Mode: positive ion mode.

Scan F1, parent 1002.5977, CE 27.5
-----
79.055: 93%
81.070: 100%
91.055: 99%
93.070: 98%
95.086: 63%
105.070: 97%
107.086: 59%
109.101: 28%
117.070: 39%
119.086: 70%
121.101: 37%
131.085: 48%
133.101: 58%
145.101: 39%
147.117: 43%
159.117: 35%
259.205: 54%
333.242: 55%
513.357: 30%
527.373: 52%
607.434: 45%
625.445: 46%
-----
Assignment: Tentative composition C51H88NO18+. Confidence 0.63.
Fragment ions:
- 513.357 = C32H49O5+
- 333.242 = C21H33O3+
- 259.205 = C18H27O+
- 159.117 = C12H15+
- 147.117 = C11H15+
- 145.101 = C11H13+
- 133.101 = C10H13+
- 131.085 = C10H11+
- 121.101 = C9H13+
- 119.086 = C9H11+
- 117.070 = C9H9+
- 109.101 = C8H13+
- 107.086 = C8H11+
- 105.070 = C8H9+
- 95.086 = C7H11+
- 93.070 = C7H9+
- 91.055 = C7H7+
- 81.070 = C6H9+
- 79.055 = C6H7+

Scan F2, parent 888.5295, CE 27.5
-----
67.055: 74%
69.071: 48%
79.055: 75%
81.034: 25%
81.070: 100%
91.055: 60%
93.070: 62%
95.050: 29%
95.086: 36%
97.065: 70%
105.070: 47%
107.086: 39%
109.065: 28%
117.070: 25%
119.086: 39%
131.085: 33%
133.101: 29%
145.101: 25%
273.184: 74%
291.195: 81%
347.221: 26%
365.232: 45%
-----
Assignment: C45H78NO16+; most likely C45H74O16 as [M+NH4]+. No structure assigned. Confidence 0.93.
Fragment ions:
- 365.232 = C21H33O5+
- 291.195 = C18H27O3+
- 273.184 = C18H25O2+
- 145.101 = C11H13+
- 133.101 = C10H13+
- 131.085 = C10H11+
- 119.086 = C9H11+
- 117.070 = C9H9+
- 109.065 = C7H9O+
- 107.086 = C8H11+
- 105.070 = C8H9+
- 97.065 = C6H9O+
- 95.086 = C7H11+
- 95.050 = C6H7O+
- 93.070 = C7H9+
- 91.055 = C7H7+
- 81.070 = C6H9+
- 81.034 = C5H5O+
- 79.055 = C6H7+
- 69.071 = C5H9+
- 67.055 = C5H7+

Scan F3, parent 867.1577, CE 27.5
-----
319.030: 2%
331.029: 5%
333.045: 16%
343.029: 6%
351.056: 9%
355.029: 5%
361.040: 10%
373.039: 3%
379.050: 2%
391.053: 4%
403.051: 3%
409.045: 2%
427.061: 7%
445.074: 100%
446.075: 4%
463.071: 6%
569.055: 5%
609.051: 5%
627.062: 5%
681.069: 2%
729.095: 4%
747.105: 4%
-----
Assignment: Unknown.

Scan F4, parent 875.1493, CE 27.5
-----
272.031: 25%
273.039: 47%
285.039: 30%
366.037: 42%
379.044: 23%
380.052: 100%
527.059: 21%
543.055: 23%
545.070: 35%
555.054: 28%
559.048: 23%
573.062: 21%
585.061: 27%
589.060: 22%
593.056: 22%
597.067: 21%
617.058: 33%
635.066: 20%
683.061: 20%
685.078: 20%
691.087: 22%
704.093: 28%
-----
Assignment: No confident match or formula.

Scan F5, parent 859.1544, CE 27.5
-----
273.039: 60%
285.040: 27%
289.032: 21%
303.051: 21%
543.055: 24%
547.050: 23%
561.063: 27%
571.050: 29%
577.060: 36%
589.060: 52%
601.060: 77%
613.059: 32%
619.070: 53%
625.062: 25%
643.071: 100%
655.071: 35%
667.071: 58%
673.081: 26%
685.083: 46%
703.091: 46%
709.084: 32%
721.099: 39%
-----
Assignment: Not annotated.

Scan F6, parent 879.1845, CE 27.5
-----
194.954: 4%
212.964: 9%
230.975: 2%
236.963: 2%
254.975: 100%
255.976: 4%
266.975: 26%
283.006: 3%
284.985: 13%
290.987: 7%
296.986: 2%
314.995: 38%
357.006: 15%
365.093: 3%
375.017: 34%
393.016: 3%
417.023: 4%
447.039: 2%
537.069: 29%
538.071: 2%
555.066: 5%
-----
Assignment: Unknown.

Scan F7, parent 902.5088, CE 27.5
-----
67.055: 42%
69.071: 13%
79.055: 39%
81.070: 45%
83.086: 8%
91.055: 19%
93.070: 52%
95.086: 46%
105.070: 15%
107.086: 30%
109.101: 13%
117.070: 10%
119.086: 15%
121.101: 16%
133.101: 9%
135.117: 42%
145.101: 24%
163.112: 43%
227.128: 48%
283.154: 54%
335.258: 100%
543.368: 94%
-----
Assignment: C45H76NO17+; most likely C45H72O17 as [M+NH4]+. No structure assigned. Confidence 0.93.
Fragment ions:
- 543.368 = C33H51O6+
- 335.258 = C21H35O3+
- 283.154 = C15H23O5+
- 227.128 = C12H19O4+
- 163.112 = C11H15O+
- 145.101 = C11H13+
- 135.117 = C10H15+
- 133.101 = C10H13+
- 121.101 = C9H13+
- 119.086 = C9H11+
- 117.070 = C9H9+
- 109.101 = C8H13+
- 107.086 = C8H11+
- 105.070 = C8H9+
- 95.086 = C7H11+
- 93.070 = C7H9+
- 91.055 = C7H7+
- 83.086 = C6H11+
- 81.070 = C6H9+
- 79.055 = C6H7+
- 69.071 = C5H9+
- 67.055 = C5H7+

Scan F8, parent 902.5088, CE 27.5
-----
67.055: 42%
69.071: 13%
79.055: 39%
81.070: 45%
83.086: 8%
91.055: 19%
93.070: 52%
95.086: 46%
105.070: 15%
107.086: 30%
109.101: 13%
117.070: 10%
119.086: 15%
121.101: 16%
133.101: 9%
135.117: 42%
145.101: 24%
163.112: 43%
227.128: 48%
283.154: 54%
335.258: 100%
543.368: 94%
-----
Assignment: C45H76NO17+; most likely C45H72O17 as [M+NH4]+. No structure assigned. Confidence 0.93.
Fragment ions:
- 543.368 = C33H51O6+
- 335.258 = C21H35O3+
- 283.154 = C15H23O5+
- 227.128 = C12H19O4+
- 163.112 = C11H15O+
- 145.101 = C11H13+
- 135.117 = C10H15+
- 133.101 = C10H13+
- 121.101 = C9H13+
- 119.086 = C9H11+
- 117.070 = C9H9+
- 109.101 = C8H13+
- 107.086 = C8H11+
- 105.070 = C8H9+
- 95.086 = C7H11+
- 93.070 = C7H9+
- 91.055 = C7H7+
- 83.086 = C6H11+
- 81.070 = C6H9+
- 79.055 = C6H7+
- 69.071 = C5H9+
- 67.055 = C5H7+

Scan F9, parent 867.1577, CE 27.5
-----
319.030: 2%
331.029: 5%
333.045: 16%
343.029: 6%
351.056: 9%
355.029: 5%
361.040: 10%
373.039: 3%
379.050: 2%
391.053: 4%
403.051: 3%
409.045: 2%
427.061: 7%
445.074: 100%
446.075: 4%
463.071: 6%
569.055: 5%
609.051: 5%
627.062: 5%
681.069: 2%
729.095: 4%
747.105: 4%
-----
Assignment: Unassigned.

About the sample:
Organism listed for the study: Bombax ceiba
Mass spectrometer: Q Exactive
Title: Reference metabolome of Bombax ceiba, several tissues, redundant spectra removed
